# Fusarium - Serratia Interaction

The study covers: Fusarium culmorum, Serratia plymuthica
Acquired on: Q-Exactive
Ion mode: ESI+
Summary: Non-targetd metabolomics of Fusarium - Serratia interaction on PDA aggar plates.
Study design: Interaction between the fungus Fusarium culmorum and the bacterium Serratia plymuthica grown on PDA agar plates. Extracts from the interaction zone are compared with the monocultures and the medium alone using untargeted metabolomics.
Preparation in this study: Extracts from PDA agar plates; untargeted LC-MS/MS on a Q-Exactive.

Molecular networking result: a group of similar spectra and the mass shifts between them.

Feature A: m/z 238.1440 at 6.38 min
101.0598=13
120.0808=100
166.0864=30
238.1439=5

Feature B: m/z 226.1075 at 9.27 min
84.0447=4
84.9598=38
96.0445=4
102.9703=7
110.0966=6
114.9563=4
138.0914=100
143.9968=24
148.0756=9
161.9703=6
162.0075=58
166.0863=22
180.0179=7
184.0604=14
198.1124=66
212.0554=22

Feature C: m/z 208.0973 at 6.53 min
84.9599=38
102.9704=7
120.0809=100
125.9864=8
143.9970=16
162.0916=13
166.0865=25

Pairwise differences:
C to B: +18.0102, +H2O
C to A: +30.0467, +C2H6

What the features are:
C: N-acetylphenylalanine, CC(=O)NC(Cc1ccccc1)C(=O)O; C11H13NO3, [M+H]+. No standard was run. Likely class: Carboxylic acids and derivatives.
B: Main product ions: 198.1124 C10H16NO3+, 184.0604 C8H10NO4+, 166.0863 C9H12NO2+, 148.0756 C9H10NO+, 138.0914 C8H12NO+, 110.0966 C7H12N+. Composition C11H16NO4+; not identified further.
A: C13H20NO3+; most likely C13H19NO3 as [M+H]+. No structure assigned. Likely class: Carboxylic acids and derivatives.
